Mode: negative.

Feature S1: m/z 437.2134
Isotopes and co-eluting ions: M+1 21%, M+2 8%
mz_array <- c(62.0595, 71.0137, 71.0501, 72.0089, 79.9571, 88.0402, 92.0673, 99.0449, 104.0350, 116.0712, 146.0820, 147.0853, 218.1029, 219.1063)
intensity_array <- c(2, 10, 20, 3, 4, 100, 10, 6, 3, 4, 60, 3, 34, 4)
annotation <- c(NA, "C3H3O2-", "C4H7O-", NA, NA, "C3H6NO2-", NA, "C5H7O2-", NA, NA, "C6H12NO3-", NA, "C9H16NO5-", NA)
-> Ion formula C18H33N2O10-; adduct and structure open. Class: Organooxygen compounds. It comes off at 512 s. Collision energy 77.

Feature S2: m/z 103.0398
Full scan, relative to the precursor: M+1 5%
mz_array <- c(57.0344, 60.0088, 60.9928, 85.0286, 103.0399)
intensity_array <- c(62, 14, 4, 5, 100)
annotation <- c("C3H5O- loss of CH2O2", NA, "CHO3- loss of C3H6", "C4H5O2- loss of H2O", "C4H7O3- precursor")
-> Ion formula C4H7O3-; adduct and structure open. It comes off at 483 s. Collision energy 77.

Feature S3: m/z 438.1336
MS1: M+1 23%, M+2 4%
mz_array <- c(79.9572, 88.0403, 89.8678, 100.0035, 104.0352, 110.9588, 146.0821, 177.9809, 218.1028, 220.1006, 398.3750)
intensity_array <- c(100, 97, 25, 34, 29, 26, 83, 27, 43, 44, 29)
annotation <- c(NA, "C3H6NO2-", NA, "C3H2NO3-", "C3H6NO3-", NA, "C6H12NO3-", "C4H4NO5S-", "C9H16NO5-", "C9H18NO3S-", NA)
-> C19H24N3O7S- fits the precursor and fragments; [M-H]- of C19H25N3O7S. Structure not assigned. It comes off at 505 s. Collision energy 77.

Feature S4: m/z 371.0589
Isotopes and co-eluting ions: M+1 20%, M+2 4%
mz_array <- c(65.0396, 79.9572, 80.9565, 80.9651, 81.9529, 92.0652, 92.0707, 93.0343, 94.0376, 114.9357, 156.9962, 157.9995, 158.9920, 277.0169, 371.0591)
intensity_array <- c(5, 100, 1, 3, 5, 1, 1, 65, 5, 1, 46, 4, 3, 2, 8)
annotation <- c("C5H5-", NA, NA, NA, NA, NA, NA, "C6H5O-", NA, NA, "C6H5O3S-", NA, NA, NA, "C19H15O6S- precursor")
-> Ion formula C19H15O6S-; adduct and structure open. It comes off at 428 s. Collision energy 77.

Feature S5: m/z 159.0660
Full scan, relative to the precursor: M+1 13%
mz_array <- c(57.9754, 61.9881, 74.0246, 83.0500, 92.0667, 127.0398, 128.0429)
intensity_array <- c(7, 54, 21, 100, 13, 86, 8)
annotation <- c(NA, NA, NA, "C5H7O- loss of C2H4O3", NA, "C6H7O3- loss of CH4O", NA)
-> Ion formula C7H11O4-; adduct and structure open. It comes off at 275 s. Collision energy 77.

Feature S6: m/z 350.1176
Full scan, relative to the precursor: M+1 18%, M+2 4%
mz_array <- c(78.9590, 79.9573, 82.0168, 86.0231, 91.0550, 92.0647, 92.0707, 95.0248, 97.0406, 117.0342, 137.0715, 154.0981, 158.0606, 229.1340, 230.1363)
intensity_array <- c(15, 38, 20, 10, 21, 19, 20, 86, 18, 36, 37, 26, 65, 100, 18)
annotation <- c(NA, NA, "C3H2N2O-•", NA, "C7H7-", NA, "C3H10NO2-", "C4H3N2O-", "C4H5N2O-", "C8H5O-", "C7H9N2O-", "C7H12N3O- loss of C9H8O3S", "C10H8NO- loss of C6H12N2O3S", "C14H17N2O- loss of C2H3NO3S", NA)
-> Tentative composition C16H20N3O4S-. It comes off at 268 s. Collision energy 77.

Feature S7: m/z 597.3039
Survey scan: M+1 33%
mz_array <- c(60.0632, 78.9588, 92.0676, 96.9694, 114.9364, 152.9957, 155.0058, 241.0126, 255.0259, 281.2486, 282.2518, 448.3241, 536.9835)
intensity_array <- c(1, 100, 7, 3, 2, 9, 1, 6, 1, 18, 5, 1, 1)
annotation <- c(NA, "O3P-", NA, NA, NA, "C3H6O5P-", NA, NA, NA, "C18H33O2-", NA, NA, NA)
-> lysophosphatidylinositol; LPI 18:1; C27H51O12P; [M-H]-. It comes off at 420 s. Collision energy 77.

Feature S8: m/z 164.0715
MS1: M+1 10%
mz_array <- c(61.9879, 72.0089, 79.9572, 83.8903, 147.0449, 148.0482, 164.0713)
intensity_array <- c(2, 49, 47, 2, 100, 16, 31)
annotation <- c(NA, "C2H2NO2- loss of C7H8", NA, NA, "C9H7O2- loss of NH3", NA, "C9H10NO2- precursor")
-> Phenylalanine, NC(Cc1ccccc1)C(=O)O; C9H11NO2, [M-H]-. No standard was run. Class: Carboxylic acids and derivatives. It comes off at 579 s. Collision energy 77.
Chance of each structure for C9H11NO2 [M-H]-: Phenylalanine, NC(Cc1ccccc1)C(=O)O: 0.93; something else: 0.07

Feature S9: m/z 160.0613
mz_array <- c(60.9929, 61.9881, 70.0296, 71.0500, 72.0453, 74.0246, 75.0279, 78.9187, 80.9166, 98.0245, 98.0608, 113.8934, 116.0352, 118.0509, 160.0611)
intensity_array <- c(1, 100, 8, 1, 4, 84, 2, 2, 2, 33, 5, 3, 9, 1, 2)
annotation <- c(NA, NA, "C3H4NO- loss of C3H6O3", NA, "C3H6NO- loss of C3H4O3", "C2H4NO2- loss of C4H6O2", NA, NA, NA, "C4H4NO2- loss of C2H6O2", "C5H8NO- loss of CH2O3", NA, "C4H6NO3- loss of C2H4O", NA, "C6H10NO4- precursor")
-> Ion formula C6H10NO4-; adduct and structure open. Class: Carboxylic acids and derivatives. It comes off at 579 s. Collision energy 77.

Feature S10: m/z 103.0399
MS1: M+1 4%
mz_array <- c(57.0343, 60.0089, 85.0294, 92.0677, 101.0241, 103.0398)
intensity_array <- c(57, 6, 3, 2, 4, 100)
annotation <- c("C3H5O- loss of CH2O2", NA, "C4H5O2- loss of H2O", NA, NA, "C4H7O3- precursor")
-> Ion formula C4H7O3-; adduct and structure open. It comes off at 506 s. Collision energy 77.

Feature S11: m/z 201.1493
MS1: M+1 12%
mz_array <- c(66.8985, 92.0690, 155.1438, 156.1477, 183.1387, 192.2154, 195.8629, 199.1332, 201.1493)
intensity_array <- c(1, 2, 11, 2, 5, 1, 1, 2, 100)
annotation <- c(NA, NA, "C10H19O- loss of CH2O2", NA, "C11H19O2- loss of H2O", NA, NA, NA, "C11H21O3- precursor")
-> Ion formula C11H21O3-; adduct and structure open. It comes off at 408 s. Collision energy 77.

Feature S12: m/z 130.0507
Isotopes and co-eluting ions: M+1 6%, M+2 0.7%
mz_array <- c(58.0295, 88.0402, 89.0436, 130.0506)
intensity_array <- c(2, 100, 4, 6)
annotation <- c(NA, "C3H6NO2- loss of C2H2O", NA, "C5H8NO3- precursor")
-> Ion formula C5H8NO3-; adduct and structure open. Class: Carboxylic acids and derivatives. It comes off at 545 s. Collision energy 77.

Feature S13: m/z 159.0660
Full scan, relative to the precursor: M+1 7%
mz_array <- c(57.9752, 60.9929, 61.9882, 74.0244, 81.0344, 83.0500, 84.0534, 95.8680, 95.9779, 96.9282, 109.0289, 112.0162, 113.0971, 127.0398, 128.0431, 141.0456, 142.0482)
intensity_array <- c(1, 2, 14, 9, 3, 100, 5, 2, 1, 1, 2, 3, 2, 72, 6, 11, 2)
annotation <- c(NA, NA, NA, NA, NA, "C5H7O- loss of C2H4O3", NA, NA, NA, NA, NA, NA, NA, "C6H7O3- loss of CH4O", NA, NA, NA)
-> Ion formula C7H11O4-; adduct and structure open. It comes off at 426 s. Collision energy 77.

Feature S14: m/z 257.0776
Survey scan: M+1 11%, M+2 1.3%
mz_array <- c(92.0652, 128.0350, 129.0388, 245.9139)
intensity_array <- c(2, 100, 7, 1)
annotation <- c(NA, "C5H6NO3- loss of C5H7NO3", NA, NA)
-> Ion formula C10H13N2O6-; adduct and structure open. Class: Carboxylic acids and derivatives. It comes off at 625 s. Collision energy 77.

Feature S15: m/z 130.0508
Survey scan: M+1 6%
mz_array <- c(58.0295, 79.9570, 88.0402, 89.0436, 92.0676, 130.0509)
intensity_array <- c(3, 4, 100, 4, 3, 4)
annotation <- c(NA, NA, "C3H6NO2- loss of C2H2O", NA, NA, "C5H8NO3- precursor")
-> Ion formula C5H8NO3-; adduct and structure open. Class: Carboxylic acids and derivatives. It comes off at 522 s. Collision energy 77.

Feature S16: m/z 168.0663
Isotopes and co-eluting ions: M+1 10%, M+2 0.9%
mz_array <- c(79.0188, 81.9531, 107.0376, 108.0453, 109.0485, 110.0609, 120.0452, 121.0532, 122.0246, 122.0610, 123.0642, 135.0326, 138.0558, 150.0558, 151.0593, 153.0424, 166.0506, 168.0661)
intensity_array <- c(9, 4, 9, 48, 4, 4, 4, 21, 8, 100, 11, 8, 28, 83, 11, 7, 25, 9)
annotation <- c("C5H3O- loss of C3H7NO2", NA, NA, "C6H6NO- loss of C2H4O2", NA, "C6H8NO- loss of C2H2O2", "C7H6NO- loss of CH4O2", "C7H7NO-•", NA, "C7H8NO- loss of CH2O2", NA, NA, "C7H8NO2- loss of CH2O", "C8H8NO2- loss of H2O", NA, NA, NA, "C8H10NO3- precursor")
-> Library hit: pyridoxine; C8H11NO3; [M-H]-; Cc1ncc(CO)c(CO)c1O. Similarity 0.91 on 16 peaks. It comes off at 464 s. Collision energy 77.

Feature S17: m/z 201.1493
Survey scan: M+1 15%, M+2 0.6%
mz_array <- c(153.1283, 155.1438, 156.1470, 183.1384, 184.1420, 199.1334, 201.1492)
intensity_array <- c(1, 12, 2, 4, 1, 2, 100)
annotation <- c("C10H17O- loss of CH4O2", "C10H19O- loss of CH2O2", NA, "C11H19O2- loss of H2O", NA, NA, "C11H21O3- precursor")
-> Ion formula C11H21O3-; adduct and structure open. It comes off at 246 s. Collision energy 77.

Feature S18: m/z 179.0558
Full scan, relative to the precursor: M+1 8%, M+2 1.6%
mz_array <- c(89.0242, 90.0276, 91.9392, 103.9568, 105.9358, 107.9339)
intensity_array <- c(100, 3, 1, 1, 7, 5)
annotation <- c("C3H5O3- loss of C3H6O3", NA, NA, NA, NA, NA)
-> Ion formula C6H11O6-; adduct and structure open. It comes off at 607 s. Collision energy 77.

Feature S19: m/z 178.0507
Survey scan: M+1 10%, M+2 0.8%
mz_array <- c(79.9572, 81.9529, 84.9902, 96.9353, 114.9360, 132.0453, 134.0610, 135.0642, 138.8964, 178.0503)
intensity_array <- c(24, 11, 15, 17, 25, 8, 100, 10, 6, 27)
annotation <- c(NA, NA, NA, NA, NA, "C8H6NO- loss of CH2O2", "C8H8NO- loss of CO2", NA, NA, "C9H8NO3- precursor")
-> Ion formula C9H8NO3-; adduct and structure open. It comes off at 430 s. Collision energy 77.

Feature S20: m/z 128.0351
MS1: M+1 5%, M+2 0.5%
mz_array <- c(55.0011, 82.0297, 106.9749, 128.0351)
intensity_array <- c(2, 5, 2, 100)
annotation <- c(NA, "C4H4NO- loss of CH2O2", NA, "C5H6NO3- precursor")
-> Ion formula C5H6NO3-; adduct and structure open. It comes off at 591 s. Collision energy 77.

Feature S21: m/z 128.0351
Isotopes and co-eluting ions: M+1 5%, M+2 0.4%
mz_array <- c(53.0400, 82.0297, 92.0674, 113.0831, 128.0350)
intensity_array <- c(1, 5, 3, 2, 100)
annotation <- c("C4H5- loss of CHNO3", "C4H4NO- loss of CH2O2", NA, NA, "C5H6NO3- precursor")
-> Ion formula C5H6NO3-; adduct and structure open. It comes off at 611 s. Collision energy 77.

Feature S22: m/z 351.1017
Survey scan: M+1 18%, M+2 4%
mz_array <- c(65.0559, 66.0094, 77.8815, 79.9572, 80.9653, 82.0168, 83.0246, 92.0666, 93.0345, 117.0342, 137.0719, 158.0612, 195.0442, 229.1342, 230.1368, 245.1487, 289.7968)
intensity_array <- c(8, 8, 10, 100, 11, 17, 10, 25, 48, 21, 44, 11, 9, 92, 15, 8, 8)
annotation <- c(NA, NA, NA, NA, "HO3S-", "C3H2N2O-•", "C3H3N2O-", NA, "C6H5O-", "C8H5O-", "C7H9N2O-", "C10H8NO- loss of C6H11NO4S", NA, "C14H17N2O- loss of C2H2O4S", NA, NA, NA)
-> Ion C16H19N2O5S-, likely [M-H]- of C16H20N2O5S; structure open. It comes off at 337 s. Collision energy 77.
Chance of each structure for C16H20N2O5S [M-H]-: Benzylpenicilloic acid, CC1(C)SC(C(NC(=O)Cc2ccccc2)C(=O)O)NC1C(=O)O: 0.25; CC1(C)C(C(=O)O)N2C(=O)C(NC(=O)Cc3ccccc3)C2[SH]1O: 0.08; CC(C)(S)C(NC=C(NC(=O)Cc1ccccc1)C(=O)O)C(=O)O: 0.05; something else: 0.62

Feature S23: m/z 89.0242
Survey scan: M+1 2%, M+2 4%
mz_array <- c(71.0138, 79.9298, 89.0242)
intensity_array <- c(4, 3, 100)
annotation <- c("C3H3O2- loss of H2O", NA, "C3H5O3- precursor")
-> Ion C3H5O3-, likely [M-H]- of C3H6O3; structure open. It comes off at 491 s. Collision energy 77.
Chance of each structure for C3H6O3 [M-H]-: Lactic acid, CC(O)C(=O)O: 0.16; Glyceraldehyde, O=CC(O)CO: 0.12; 3,3-dihydroxypropanal, O=CCC(O)O: 0.06; something else: 0.66

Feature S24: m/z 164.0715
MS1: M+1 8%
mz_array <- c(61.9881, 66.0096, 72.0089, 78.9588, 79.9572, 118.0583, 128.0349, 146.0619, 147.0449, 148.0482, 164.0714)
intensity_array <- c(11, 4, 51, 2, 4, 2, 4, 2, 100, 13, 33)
annotation <- c(NA, NA, "C2H2NO2- loss of C7H8", NA, NA, NA, NA, NA, "C9H7O2- loss of NH3", NA, "C9H10NO2- precursor")
-> Ion formula C9H10NO2-; adduct and structure open. Class: Carboxylic acids and derivatives. It comes off at 599 s. Collision energy 77.

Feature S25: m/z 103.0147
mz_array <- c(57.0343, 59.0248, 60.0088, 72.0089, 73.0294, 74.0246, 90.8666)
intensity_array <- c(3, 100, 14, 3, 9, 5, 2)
annotation <- c(NA, NA, "CH2NO2- loss of HNCO", NA, NA, NA, NA)
-> Ion C2H3N2O3-, likely [M-H]- of C2H4N2O3; structure open. It comes off at 652 s. Collision energy 77.
Chance of each structure for C2H4N2O3 [M-H]-: Allophanic acid, NC(=O)NC(=O)O: 0.27; 2-amino-2-hydroxyiminoacetic acid, NC(=NO)C(=O)O: 0.04; 2-hydrazinyl-2-oxoacetic acid, NNC(=O)C(=O)O: 0.03; something else: 0.66

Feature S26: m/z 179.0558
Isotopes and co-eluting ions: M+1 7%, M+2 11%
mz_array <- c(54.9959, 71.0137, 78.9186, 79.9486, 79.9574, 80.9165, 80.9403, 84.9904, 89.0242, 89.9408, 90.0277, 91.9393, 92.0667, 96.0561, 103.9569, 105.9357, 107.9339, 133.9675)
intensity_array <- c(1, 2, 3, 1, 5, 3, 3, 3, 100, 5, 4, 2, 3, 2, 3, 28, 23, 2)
annotation <- c(NA, NA, NA, NA, NA, NA, NA, NA, "C3H5O3- loss of C3H6O3", NA, NA, NA, NA, NA, NA, NA, NA, NA)
-> Ion formula C6H11O6-; adduct and structure open. It comes off at 583 s. Collision energy 77.

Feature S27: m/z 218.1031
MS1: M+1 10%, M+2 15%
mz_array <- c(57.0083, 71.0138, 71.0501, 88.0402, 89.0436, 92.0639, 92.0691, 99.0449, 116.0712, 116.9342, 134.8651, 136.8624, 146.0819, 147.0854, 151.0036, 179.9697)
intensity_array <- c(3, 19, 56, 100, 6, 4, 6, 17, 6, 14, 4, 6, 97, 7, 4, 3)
annotation <- c(NA, "C3H3O2- loss of C6H13NO3", "C4H7O- from *C(C)(C)CO", "C3H6NO2- loss of C6H10O3", NA, NA, NA, "C5H7O2- loss of C4H9NO3", "C5H10NO2- loss of C4H6O3", NA, NA, NA, "C6H12NO3- from *NC(=O)C(O)C(C)(C)CO", NA, NA, NA)
-> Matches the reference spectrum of pantothenic acid. Formula C9H17NO5, ion [M-H]-, structure CC(C)(CO)C(O)C(=O)NCCC(=O)O. (Organooxygen compounds). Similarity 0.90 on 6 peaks. It comes off at 515 s. Collision energy 77.

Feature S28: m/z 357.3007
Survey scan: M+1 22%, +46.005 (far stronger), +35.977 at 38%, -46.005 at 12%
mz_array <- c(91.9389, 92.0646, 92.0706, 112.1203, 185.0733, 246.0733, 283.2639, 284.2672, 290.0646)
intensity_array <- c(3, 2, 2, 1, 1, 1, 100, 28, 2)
annotation <- c(NA, NA, NA, NA, NA, NA, "C18H35O2- loss of C3H6O2", NA, NA)
-> Ion formula C21H41O4-; adduct and structure open. It comes off at 256 s. Collision energy 77.

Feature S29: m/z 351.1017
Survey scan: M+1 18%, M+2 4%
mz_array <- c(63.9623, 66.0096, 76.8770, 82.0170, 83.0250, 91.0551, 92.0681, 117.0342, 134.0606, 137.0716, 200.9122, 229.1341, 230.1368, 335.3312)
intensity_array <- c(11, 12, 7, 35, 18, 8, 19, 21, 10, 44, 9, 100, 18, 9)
annotation <- c(NA, NA, NA, "C3H2N2O-•", "C3H3N2O-", "C7H7-", NA, "C8H5O-", "C8H8NO-", "C7H9N2O-", NA, "C14H17N2O- loss of C2H2O4S", NA, NA)
-> Ion C16H19N2O5S-, likely [M-H]- of C16H20N2O5S; structure open. It comes off at 465 s. Collision energy 77.
Chance of each structure for C16H20N2O5S [M-H]-: Benzylpenicilloic acid, CC1(C)SC(C(NC(=O)Cc2ccccc2)C(=O)O)NC1C(=O)O: 0.43; CC1(C)C(C(=O)O)N2C(=O)C(NC(=O)Cc3ccccc3)C2[SH]1O: 0.08; CC(C)(S)C(NC=C(NC(=O)Cc1ccccc1)C(=O)O)C(=O)O: 0.05; something else: 0.44

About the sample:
Instrument: Thermo Q Exactive Orbitrap
Study design: Ovarian cancer cell lines OVCAR-5 and CaOV3 and their carboplatin-resistant derivatives were compared by untargeted metabolomics to find features of chemoresistance. Media-only controls, extraction blanks and pooled QCs were also run.
Run type: pooled QC
Method: MS/MS negative mode
Run details: material: Cultured cells; chromatography: HILIC; SeQuant ZIC-pHILIC (150 x 4.2 mm, 5 um)
Title: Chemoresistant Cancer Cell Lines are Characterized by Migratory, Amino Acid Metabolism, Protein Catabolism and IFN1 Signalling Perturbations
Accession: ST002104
